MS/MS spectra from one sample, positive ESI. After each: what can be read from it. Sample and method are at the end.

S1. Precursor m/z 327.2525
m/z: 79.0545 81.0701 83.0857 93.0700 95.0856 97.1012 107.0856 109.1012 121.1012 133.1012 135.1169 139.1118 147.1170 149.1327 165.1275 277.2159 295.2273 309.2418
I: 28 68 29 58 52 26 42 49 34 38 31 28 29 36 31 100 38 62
assignment: [C6H7+] [C6H9+] [C6H11+] [C7H9+] [C7H11+] [C7H13+] [C8H11+] [C8H13+] [C9H13+] [C10H13+] [C10H15+] - [C11H15+] [C11H17+] [C11H17O+] [C18H29O2+ (CH6O2 lost)] [C18H31O3+ (CH4O lost)] [C19H33O3+ (H2O lost)]
ID: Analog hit: methyl (2E,6E,10R)-10,11-dihydroxy-3,7,11-trimethyldodeca-2,6-dienoate | COC(=O)C=C(C)CCC=C(C)CCC(O)C(C)(C)O | [M+H]+ | delta +42.0470 | +C3H6. Ion C19H35O4+, neutral C19H34O4. Treat the relationship as a lead only. Observed at 319 s.

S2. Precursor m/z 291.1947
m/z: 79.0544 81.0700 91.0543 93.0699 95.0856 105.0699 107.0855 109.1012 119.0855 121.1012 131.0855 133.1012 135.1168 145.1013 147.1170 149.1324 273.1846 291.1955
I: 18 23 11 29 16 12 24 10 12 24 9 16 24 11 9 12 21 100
assignment: [C6H7+] [C6H9+] [C7H7+] [C7H9+] [C7H11+] [C8H9+] [C8H11+] [C8H13+] [C9H11+] [C9H13+] [C10H11+] [C10H13+] [C10H15+] [C11H13+] [C11H15+] [C11H17+] [C18H25O2+ (H2O lost)] [precursor]
ID: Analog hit: FA 18:4+1O | CCC=CCC1C(=O)C=CC1CCCCCCCC(=O)O | [M+H-H2O]+ | delta +15.9949 | +O. That gives C18H27O3+. Probably an extra oxygen (hydroxylated or oxidized form); the site is not known. The scaffold is a hypothesis. Observed at 321 s.

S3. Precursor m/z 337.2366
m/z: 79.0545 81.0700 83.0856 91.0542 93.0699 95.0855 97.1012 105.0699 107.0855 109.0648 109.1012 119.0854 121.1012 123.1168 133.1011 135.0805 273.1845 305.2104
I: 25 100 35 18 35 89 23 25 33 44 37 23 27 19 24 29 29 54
assignment: [C6H7+] [C6H9+] [C6H11+] [C7H7+] [C7H9+] [C7H11+] [C7H13+] [C8H9+] [C8H11+] [C7H9O+] [C8H13+] [C9H11+] [C9H13+] [C9H15+] [C10H13+] [C9H11O+] [C18H25O2+ (C2H8O2 lost)] [C19H29O3+ (CH4O lost)]
ID: The ion is C20H33O4+. Confidence 1.00. Observed at 323 s.

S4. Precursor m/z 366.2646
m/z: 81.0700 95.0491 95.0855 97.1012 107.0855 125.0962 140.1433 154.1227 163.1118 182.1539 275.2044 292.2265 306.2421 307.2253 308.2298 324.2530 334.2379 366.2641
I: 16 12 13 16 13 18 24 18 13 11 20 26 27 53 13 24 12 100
assignment: [C6H9+] [C6H7O+] [C7H11+] [C7H13+] [C8H11+] [C8H13O+] [C9H18N+] [C9H16NO+] [C11H15O+] [C11H20NO+] - [C18H30NO2+ (C3H6O2 lost)] [C19H32NO2+ (C2H4O2 lost)] [C19H31O3+ (C2H5NO lost)] - [C19H34NO3+ (C2H2O lost)] [C20H32NO3+ (CH4O lost)] [precursor]
ID: The ion is C21H36NO4+. Confidence 0.99. Observed at 324 s.

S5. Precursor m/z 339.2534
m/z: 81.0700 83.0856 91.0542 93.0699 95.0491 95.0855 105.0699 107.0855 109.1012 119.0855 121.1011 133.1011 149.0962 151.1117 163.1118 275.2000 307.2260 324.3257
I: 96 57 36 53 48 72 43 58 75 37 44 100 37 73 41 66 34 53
assignment: [C6H9+] [C6H11+] [C7H7+] [C7H9+] [C6H7O+] [C7H11+] [C8H9+] [C8H11+] [C8H13+] [C9H11+] [C9H13+] [C10H13+] [C10H13O+] [C10H15O+] [C11H15O+] [C18H27O2+ (C2H8O2 lost)] - -
ID: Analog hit: FA 18:2;O3 | [M+H-H2O]+ | delta +28.0313 | +C2H4. Ion formula C20H35O4+. Reads as C2H4 more (chain two carbons longer, or two methyls). Treat the relationship as a lead only. Observed at 327 s.

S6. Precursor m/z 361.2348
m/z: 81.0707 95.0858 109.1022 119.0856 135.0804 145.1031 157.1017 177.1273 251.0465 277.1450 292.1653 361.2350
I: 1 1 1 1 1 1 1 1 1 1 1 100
assignment: [C6H9+] [C7H11+] [C8H13+] [C9H11+] [C9H11O+] - [C12H13+] [C12H17O+] - - - [precursor]
ID: Likely formula C20H34O4 ([M+Na]+, ion C20H34NaO4+). Confidence 0.93. Observed at 332 s.

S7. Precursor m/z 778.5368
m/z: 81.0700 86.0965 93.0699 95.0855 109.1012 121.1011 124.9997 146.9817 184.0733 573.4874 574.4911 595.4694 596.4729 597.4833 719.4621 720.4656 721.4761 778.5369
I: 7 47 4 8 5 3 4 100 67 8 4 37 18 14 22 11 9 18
assignment: [C6H9+] [C5H12N+] [C7H9+] [C7H11+] [C8H13+] - - [C2H5NaO4P+] - - - - - - [C39H69NaO8P+ (C3H9N lost)] [C39H70NaO8P+•] [C39H71NaO8P+ (C3H7N lost)] [precursor]
ID: Likely formula C42H78NO8P ([M+Na]+, ion C42H78NNaO8P+). Class: Glycerophospholipids. Confidence 0.95. Observed at 333 s.

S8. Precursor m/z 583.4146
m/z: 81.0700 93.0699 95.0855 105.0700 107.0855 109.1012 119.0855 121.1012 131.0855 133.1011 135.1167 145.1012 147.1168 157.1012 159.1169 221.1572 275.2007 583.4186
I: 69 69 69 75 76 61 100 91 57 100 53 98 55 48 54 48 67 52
assignment: [C6H9+] [C7H9+] [C7H11+] [C8H9+] [C8H11+] [C8H13+] [C9H11+] [C9H13+] [C10H11+] [C10H13+] [C10H15+] [C11H13+] [C11H15+] [C12H13+] [C12H15+] - [C18H27O2+] [precursor]
ID: The ion is C40H55O3+. This ion alone may not settle the call. Confidence 0.96. Observed at 335 s.

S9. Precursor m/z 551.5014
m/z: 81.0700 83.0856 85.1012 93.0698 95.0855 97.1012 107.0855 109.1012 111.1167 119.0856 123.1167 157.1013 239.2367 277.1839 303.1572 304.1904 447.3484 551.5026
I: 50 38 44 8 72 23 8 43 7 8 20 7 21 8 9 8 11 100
assignment: [C6H9+] [C6H11+] [C6H13+] [C7H9+] [C7H11+] [C7H13+] [C8H11+] [C8H13+] [C8H15+] [C9H11+] [C9H15+] [C12H13+] [C16H31O+] - - - - [precursor]
ID: The ion is C35H67O4+. Confidence 0.96. Observed at 338 s.

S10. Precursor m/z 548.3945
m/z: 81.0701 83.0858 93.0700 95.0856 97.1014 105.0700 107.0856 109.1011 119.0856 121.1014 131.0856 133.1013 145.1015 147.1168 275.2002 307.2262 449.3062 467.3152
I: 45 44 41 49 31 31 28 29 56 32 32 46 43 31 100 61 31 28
assignment: [C6H9+] [C6H11+] [C7H9+] [C7H11+] [C7H13+] [C8H9+] [C8H11+] [C8H13+] [C9H11+] [C9H13+] [C10H11+] [C10H13+] [C11H13+] [C11H15+] [C18H27O2+] [C19H31O3+] [C30H41O3+ (C2H13NO3 lost)] [C30H43O4+ (C2H11NO2 lost)]
ID: The ion is C32H54NO6+. Confidence 0.90. Observed at 344 s.

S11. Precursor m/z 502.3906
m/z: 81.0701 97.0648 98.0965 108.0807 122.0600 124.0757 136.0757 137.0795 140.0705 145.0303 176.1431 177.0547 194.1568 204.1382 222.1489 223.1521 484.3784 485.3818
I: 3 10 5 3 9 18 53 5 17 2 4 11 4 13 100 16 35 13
assignment: - [C6H9O+] [C6H12N+] - [C7H8NO+] [C7H10NO+] [C8H10NO+] - [C7H10NO2+] - - [C10H9O3+] - [C13H18NO+] [C13H20NO2+] - [C31H50NO3+ (H2O lost)] -
ID: The ion is C31H52NO4+. Class: Fatty Acyls. Confidence 0.99. Observed at 356 s.

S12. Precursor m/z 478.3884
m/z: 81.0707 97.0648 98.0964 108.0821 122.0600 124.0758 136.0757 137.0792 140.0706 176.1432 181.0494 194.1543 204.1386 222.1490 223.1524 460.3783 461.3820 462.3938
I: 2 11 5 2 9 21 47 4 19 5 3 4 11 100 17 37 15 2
assignment: - [C6H9O+] [C6H12N+] - [C7H8NO+] [C7H10NO+] [C8H10NO+] - [C7H10NO2+] [C12H18N+] - [C12H20NO+] [C13H18NO+] [C13H20NO2+] - [C29H50NO3+ (H2O lost)] - -
ID: The ion is C29H52NO4+. Confidence 0.98. Observed at 368 s.

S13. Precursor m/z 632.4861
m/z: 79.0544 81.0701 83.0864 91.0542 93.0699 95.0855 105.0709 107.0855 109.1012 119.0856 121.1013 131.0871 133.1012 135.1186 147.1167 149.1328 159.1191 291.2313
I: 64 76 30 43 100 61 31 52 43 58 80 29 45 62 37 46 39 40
assignment: [C6H7+] [C6H9+] [C6H11+] [C7H7+] [C7H9+] [C7H11+] [C8H9+] [C8H11+] [C8H13+] [C9H11+] [C9H13+] - [C10H13+] - [C11H15+] [C11H17+] - [C19H31O2+]
ID: Best formula C38H65NO6 as [M+H]+; not identified further. Observed at 379 s.

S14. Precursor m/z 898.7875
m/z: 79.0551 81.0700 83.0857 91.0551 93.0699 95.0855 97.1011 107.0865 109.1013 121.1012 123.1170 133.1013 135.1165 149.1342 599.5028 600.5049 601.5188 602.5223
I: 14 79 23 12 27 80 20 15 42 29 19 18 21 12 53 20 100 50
assignment: [C6H7+] [C6H9+] [C6H11+] [C7H7+] [C7H9+] [C7H11+] [C7H13+] [C8H11+] [C8H13+] [C9H13+] [C9H15+] [C10H13+] [C10H15+] - [C39H67O4+] - [C39H69O4+] -
ID: [M+NH4]+ of TG 54:5, C57H100O6 (rule-based lipid annotation). Observed at 402 s.

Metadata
Source: Zea mays
Mass spectrometer: Q-Exactive
Preparation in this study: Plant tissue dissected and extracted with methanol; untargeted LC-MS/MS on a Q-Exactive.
Sample metadata: treatment: untreated control; extract: methanol; material: corn plant tissue
Dataset: Corn-Bacillus Interaction V
